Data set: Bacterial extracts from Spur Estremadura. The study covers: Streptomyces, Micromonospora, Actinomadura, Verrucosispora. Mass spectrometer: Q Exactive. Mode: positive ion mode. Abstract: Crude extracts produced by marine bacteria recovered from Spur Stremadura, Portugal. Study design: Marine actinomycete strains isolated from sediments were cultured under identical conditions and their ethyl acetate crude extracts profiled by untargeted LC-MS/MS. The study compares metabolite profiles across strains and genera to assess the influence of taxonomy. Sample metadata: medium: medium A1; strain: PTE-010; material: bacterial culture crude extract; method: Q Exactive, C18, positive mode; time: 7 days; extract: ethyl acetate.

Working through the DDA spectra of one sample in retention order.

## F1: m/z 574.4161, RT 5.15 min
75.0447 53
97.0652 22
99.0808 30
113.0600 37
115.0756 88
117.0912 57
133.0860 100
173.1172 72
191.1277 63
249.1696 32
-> C27H60NO11+; most likely C27H56O11 as [M+NH4]+. No structure assigned.
Annotated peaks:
75.0447 C3H7O2+
97.0652 C6H9O+
99.0808 C6H11O+
113.0600 C6H9O2+
115.0756 C6H11O2+
117.0912 C6H13O2+
133.0860 C6H13O3+
173.1172 C9H17O3+
191.1277 C9H19O4+
249.1696 C12H25O5+

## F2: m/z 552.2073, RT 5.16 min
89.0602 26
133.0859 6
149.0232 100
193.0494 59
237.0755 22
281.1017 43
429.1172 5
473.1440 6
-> C26H34NO12+; most likely C26H30O12 as [M+NH4]+. No structure assigned.
Annotated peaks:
89.0602 C4H9O2+
133.0859 C6H13O3+
149.0232 C8H5O3+
193.0494 C10H9O4+
237.0755 C12H13O5+
281.1017 C14H17O6+
473.1440 C24H25O10+

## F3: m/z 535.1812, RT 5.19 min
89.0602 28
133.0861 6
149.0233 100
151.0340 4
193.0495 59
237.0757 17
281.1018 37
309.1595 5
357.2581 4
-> C26H31O12+; most likely C26H30O12 as [M+H]+. No structure assigned.
Annotated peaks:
89.0602 C4H9O2+
133.0861 C6H13O3+
149.0233 C8H5O3+
193.0495 C10H9O4+
237.0757 C12H13O5+
281.1018 C14H17O6+

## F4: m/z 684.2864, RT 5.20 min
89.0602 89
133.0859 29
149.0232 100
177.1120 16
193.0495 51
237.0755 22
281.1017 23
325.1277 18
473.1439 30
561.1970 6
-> C32H46NO15+; most likely C32H42O15 as [M+NH4]+. No structure assigned. Likely class: Benzene and substituted derivatives.
Structure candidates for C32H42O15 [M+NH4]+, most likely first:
O=C(OCCOCCO)c1ccccc1C(=O)OCCOCCOC(=O)c1ccccc1C(=O)OCCOCCOCCOCCO (in silico): 0.16
not listed: 0.84
Annotated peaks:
89.0602 C4H9O2+
133.0859 C6H13O3+
149.0232 C8H5O3+
177.1120 C8H17O4+
193.0495 C10H9O4+
237.0755 C12H13O5+
281.1017 C14H17O6+
325.1277 C16H21O7+

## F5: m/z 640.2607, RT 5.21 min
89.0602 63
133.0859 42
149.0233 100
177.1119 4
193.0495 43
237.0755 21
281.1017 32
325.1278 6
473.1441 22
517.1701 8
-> C30H42NO14+; most likely C30H38O14 as [M+NH4]+. No structure assigned. Likely class: Benzene and substituted derivatives.
Annotated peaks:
89.0602 C4H9O2+
133.0859 C6H13O3+
149.0233 C8H5O3+
193.0495 C10H9O4+
237.0755 C12H13O5+
281.1017 C14H17O6+
325.1278 C16H21O7+

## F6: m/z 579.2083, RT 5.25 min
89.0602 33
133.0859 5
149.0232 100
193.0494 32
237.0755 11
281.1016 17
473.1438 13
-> C28H35O13+; most likely C28H34O13 as [M+H]+. No structure assigned.
Structure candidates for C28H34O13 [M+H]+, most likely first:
O=C(OCCOCCO)c1ccccc1C(=O)OCCOCCOC(=O)c1ccccc1C(=O)OCCOCCO: 0.25
not listed: 0.75
Annotated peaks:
89.0602 C4H9O2+
133.0859 C6H13O3+
149.0232 C8H5O3+
193.0494 C10H9O4+
237.0755 C12H13O5+
281.1016 C14H17O6+
473.1438 C24H25O10+

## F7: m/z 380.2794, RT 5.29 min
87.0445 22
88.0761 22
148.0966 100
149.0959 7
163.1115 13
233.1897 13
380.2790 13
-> Composition C22H38NO4+; not identified further.
Annotated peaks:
87.0445 C4H7O2+
88.0761 C4H10NO+
148.0966 C6H14NO3+
149.0959 C10H13O+
163.1115 C11H15O+
233.1897 C16H25O+
380.2790 C22H38NO4+ (precursor)

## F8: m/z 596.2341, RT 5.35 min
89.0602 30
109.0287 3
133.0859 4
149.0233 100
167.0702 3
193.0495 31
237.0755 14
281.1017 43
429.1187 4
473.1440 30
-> C28H38NO13+; most likely C28H34O13 as [M+NH4]+. No structure assigned.
Structure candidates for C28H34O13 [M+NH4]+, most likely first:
O=C(OCCOCCO)c1ccccc1C(=O)OCCOCCOC(=O)c1ccccc1C(=O)OCCOCCO: 0.14
not listed: 0.86
Annotated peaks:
89.0602 C4H9O2+
149.0233 C8H5O3+
193.0495 C10H9O4+
237.0755 C12H13O5+
281.1017 C14H17O6+

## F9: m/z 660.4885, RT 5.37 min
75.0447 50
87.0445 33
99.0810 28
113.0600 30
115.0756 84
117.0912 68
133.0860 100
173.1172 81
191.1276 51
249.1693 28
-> C32H70NO12+; most likely C32H66O12 as [M+NH4]+. No structure assigned.
Annotated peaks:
75.0447 C3H7O2+
87.0445 C4H7O2+
99.0810 C6H11O+
113.0600 C6H9O2+
115.0756 C6H11O2+
117.0912 C6H13O2+
133.0860 C6H13O3+
173.1172 C9H17O3+
191.1276 C9H19O4+
249.1693 C12H25O5+

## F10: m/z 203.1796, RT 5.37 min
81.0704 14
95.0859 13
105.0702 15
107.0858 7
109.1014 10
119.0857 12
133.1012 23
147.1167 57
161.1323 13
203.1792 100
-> Composition C15H23+; not identified further.
Annotated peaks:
81.0704 C6H9+
95.0859 C7H11+
105.0702 C8H9+
107.0858 C8H11+
109.1014 C8H13+
119.0857 C9H11+
133.1012 C10H13+
147.1167 C11H15+
161.1323 C12H17+
203.1792 C15H23+ (precursor)

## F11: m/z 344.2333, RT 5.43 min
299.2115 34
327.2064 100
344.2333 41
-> C20H30N3O2+; most likely C20H29N3O2 as [M+H]+. No structure assigned.
Annotated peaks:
299.2115 C19H27N2O+
327.2064 C20H27N2O2+
344.2333 C20H30N3O2+ (precursor)

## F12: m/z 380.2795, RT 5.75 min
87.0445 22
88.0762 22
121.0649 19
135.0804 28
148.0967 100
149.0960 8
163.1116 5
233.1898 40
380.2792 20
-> Composition C22H38NO4+; not identified further.
Annotated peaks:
87.0445 C4H7O2+
88.0762 C4H10NO+
121.0649 C8H9O+
135.0804 C9H11O+
148.0967 C6H14NO3+
149.0960 C10H13O+
163.1116 C11H15O+
233.1898 C16H25O+
380.2792 C22H38NO4+ (precursor)

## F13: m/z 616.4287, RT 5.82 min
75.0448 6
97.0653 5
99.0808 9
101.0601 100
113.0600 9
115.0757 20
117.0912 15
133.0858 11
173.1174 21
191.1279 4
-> Unassigned.

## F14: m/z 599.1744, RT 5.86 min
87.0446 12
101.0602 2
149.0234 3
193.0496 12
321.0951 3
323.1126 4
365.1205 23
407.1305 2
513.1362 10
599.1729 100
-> C28H32NaO13+; most likely C28H32O13 as [M+Na]+. No structure assigned. Likely class: Carboxylic acids and derivatives.
Structure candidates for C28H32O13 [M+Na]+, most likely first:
CC(=O)OCCOC(=O)c1ccccc1C(=O)OCCOCCOC(=O)c1ccccc1C(=O)OCCOCCO (in silico): 0.14
not listed: 0.86
Annotated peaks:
87.0446 C4H7O2+
101.0602 C5H9O2+
149.0234 C8H5O3+
193.0496 C10H9O4+
321.0951 C14H18NaO7+
365.1205 C16H22NaO8+
513.1362 C24H26NaO11+
599.1729 C28H32NaO13+ (precursor)

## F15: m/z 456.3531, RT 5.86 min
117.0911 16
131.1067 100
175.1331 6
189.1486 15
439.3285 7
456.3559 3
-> C22H50NO8+; most likely C22H46O8 as [M+NH4]+. No structure assigned. Likely class: Organooxygen compounds.
Structure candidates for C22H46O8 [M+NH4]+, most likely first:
COCC(C)OCC(C)OCC(C)OCC(C)OCC(C)OCC(C)OCC(C)O: 0.23
COC(C)COC(C)COC(C)COC(C)COC(C)COC(C)COC(C)CO: 0.06
CC(O)CCOC(C)COC(C)COC(C)COC(C)COC(C)COC(C)CO: 0.03
not listed: 0.68
Annotated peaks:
117.0911 C6H13O2+
131.1067 C7H15O2+
175.1331 C9H19O3+
189.1486 C10H21O3+
439.3285 C22H47O8+
456.3559 C22H50NO8+ (precursor)

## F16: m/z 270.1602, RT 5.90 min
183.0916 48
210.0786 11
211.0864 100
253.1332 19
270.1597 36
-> C16H20N3O+; most likely C16H19N3O as [M+H]+. No structure assigned.
Annotated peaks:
183.0916 C12H11N2+
210.0786 C13H10N2O+•
211.0864 C13H11N2O+
253.1332 C16H17N2O+
270.1597 C16H20N3O+ (precursor)

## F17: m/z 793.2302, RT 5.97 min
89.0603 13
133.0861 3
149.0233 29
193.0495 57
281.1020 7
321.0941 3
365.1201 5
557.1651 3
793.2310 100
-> C38H42NaO17+; most likely C38H42O17 as [M+Na]+. No structure assigned.
Annotated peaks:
89.0603 C4H9O2+
133.0861 C6H13O3+
149.0233 C8H5O3+
193.0495 C10H9O4+
281.1020 C14H17O6+
321.0941 C14H18NaO7+
365.1201 C16H22NaO8+
793.2310 C38H42NaO17+ (precursor)

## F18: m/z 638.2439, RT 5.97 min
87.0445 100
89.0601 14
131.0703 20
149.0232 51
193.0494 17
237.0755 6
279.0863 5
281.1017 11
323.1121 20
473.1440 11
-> C30H40NO14+; most likely C30H36O14 as [M+NH4]+. No structure assigned.
Structure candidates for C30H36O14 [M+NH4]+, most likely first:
CC(=O)OCCOCCOC(=O)c1ccccc1C(=O)OCCOCCOC(=O)c1ccccc1C(=O)OCCOCCO (in silico): 0.15
not listed: 0.85
Annotated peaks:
87.0445 C4H7O2+
89.0601 C4H9O2+
131.0703 C6H11O3+
149.0232 C8H5O3+
193.0494 C10H9O4+
237.0755 C12H13O5+
279.0863 C14H15O6+
281.1017 C14H17O6+
323.1121 C16H19O7+
473.1440 C24H25O10+

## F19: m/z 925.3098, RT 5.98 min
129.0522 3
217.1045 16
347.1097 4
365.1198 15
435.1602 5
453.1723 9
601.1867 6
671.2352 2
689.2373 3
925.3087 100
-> C44H54NaO20+; most likely C44H54O20 as [M+Na]+. No structure assigned. Likely class: Benzene and substituted derivatives.
Structure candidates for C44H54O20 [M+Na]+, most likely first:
O=C(OCCOCCO)c1ccccc1C(=O)OCCOCCOC(=O)c1ccccc1C(=O)OCCOCCOC(=O)c1ccccc1C(=O)OCCOCCOCCOCCO (in silico): 0.22
not listed: 0.78
Annotated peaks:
129.0522 C4H10NaO3+
217.1045 C8H18NaO5+
347.1097 C16H20NaO7+
601.1867 C28H34NaO13+
689.2373 C41H37O10+
925.3087 C44H54NaO20+ (precursor)

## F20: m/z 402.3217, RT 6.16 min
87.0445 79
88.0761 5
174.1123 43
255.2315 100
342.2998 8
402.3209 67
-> Composition C22H44NO5+; not identified further. Likely class: Fatty Acyls.
Annotated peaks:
87.0445 C4H7O2+
88.0761 C4H10NO+
174.1123 C8H16NO3+
255.2315 C16H31O2+
342.2998 C20H40NO3+
402.3209 C22H44NO5+ (precursor)

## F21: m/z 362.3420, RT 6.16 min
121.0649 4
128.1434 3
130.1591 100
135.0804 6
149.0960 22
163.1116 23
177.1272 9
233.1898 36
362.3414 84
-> C24H44NO+; most likely C24H43NO as [M+H]+. No structure assigned.
Annotated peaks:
121.0649 C8H9O+
130.1591 C8H20N+
135.0804 C9H11O+
149.0960 C10H13O+
163.1116 C11H15O+
177.1272 C12H17O+
233.1898 C16H25O+
362.3414 C24H44NO+ (precursor)

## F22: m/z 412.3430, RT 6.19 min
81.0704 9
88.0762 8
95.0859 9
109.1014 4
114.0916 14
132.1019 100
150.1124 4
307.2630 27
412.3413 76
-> Composition C24H46NO4+; not identified further. Likely class: Fatty Acyls.
Annotated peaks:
81.0704 C6H9+
88.0762 C4H10NO+
95.0859 C7H11+
109.1014 C8H13+
114.0916 C6H12NO+
132.1019 C6H14NO2+
307.2630 C20H35O2+
412.3413 C24H46NO4+ (precursor)

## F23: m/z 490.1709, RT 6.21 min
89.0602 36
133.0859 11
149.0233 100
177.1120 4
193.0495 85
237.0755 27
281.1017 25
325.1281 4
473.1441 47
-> C24H28NO10+; most likely C24H24O10 as [M+NH4]+. No structure assigned. Likely class: Carboxylic acids and derivatives.
Structure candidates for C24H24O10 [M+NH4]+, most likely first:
O=C1OCCOCCOC(=O)c2ccccc2C(=O)OCCOCCOC(=O)c2ccccc21: 0.30
O=C1OCCOCCOC(=O)c2ccc(cc2)C(=O)OCCOCCOC(=O)c2ccc1cc2: 0.24
not listed: 0.46
Annotated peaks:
89.0602 C4H9O2+
133.0859 C6H13O3+
149.0233 C8H5O3+
177.1120 C8H17O4+
193.0495 C10H9O4+
237.0755 C12H13O5+
281.1017 C14H17O6+
473.1441 C24H25O10+

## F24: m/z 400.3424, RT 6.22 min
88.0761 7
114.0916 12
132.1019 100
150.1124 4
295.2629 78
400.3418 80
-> Composition C23H46NO4+; not identified further.
Annotated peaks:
88.0761 C4H10NO+
114.0916 C6H12NO+
132.1019 C6H14NO2+
150.1124 C6H16NO3+
295.2629 C19H35O2+
400.3418 C23H46NO4+ (precursor)

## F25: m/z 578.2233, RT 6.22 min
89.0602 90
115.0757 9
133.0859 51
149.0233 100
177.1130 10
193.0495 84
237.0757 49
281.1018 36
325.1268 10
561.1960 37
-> C28H36NO12+; most likely C28H32O12 as [M+NH4]+. No structure assigned. Likely class: Carboxylic acids and derivatives.
Structure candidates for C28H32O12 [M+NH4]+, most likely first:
O=C1OCCOCCOCCOC(=O)c2ccccc2C(=O)OCCOCCOCCOC(=O)c2ccccc21: 0.30
O=C1OCCOCCOCCOCCOC(=O)c2ccccc2C(=O)OCCOCCOC(=O)c2ccccc21 (in silico): 0.03
not listed: 0.67
Annotated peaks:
89.0602 C4H9O2+
115.0757 C6H11O2+
133.0859 C6H13O3+
149.0233 C8H5O3+
177.1130 C8H17O4+
193.0495 C10H9O4+
237.0757 C12H13O5+
281.1018 C14H17O6+
325.1268 C16H21O7+
561.1960 C28H33O12+

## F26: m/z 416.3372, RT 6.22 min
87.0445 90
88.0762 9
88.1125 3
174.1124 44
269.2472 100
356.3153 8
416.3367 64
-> Composition C23H46NO5+; not identified further. Likely class: Fatty Acyls.
Structure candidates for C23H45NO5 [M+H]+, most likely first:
CCCCCCCCCCCCCCC(=O)OCCN(CCO)CCOC(C)=O (in silico): 0.13
not listed: 0.87
Annotated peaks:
87.0445 C4H7O2+
88.0762 C4H10NO+
174.1124 C8H16NO3+
269.2472 C17H33O2+
356.3153 C21H42NO3+
416.3367 C23H46NO5+ (precursor)

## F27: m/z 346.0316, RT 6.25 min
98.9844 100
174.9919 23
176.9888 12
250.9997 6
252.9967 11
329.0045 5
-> Unassigned.

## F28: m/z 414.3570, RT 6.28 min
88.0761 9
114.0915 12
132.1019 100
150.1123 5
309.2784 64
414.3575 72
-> Composition C24H48NO4+; not identified further. Likely class: Fatty Acyls.
Annotated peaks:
88.0761 C4H10NO+
114.0915 C6H12NO+
132.1019 C6H14NO2+
150.1123 C6H16NO3+
309.2784 C20H37O2+
414.3575 C24H48NO4+ (precursor)

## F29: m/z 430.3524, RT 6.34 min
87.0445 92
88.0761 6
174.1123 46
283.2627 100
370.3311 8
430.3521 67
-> Composition C24H48NO5+; not identified further. Likely class: Fatty Acyls.
Annotated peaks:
87.0445 C4H7O2+
88.0761 C4H10NO+
174.1123 C8H16NO3+
283.2627 C18H35O2+
370.3311 C22H44NO3+
430.3521 C24H48NO5+ (precursor)

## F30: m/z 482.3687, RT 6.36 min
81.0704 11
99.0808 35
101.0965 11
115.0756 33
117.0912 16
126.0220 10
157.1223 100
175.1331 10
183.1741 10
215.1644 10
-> C24H52NO8+; most likely C24H48O8 as [M+NH4]+. No structure assigned.
Structure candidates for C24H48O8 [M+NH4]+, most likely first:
C=CCOCC(C)OCC(C)OCC(C)OCC(C)OCC(C)OCC(C)OCC(C)O (in silico): 0.16
1,5,9,13,17,21,25,29-octaoxacyclodotriacontane, C1COCCCOCCCOCCCOCCCOCCCOCCCOCCCOC1: 0.05
CCC(C)(C)C(=O)OCCCOCCCOCCCOCCCOCCCOCCCO: 0.05
not listed: 0.74
Annotated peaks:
81.0704 C6H9+
99.0808 C6H11O+
101.0965 C6H13O+
115.0756 C6H11O2+
117.0912 C6H13O2+
157.1223 C9H17O2+
175.1331 C9H19O3+
183.1741 C12H23O+
215.1644 C12H23O3+
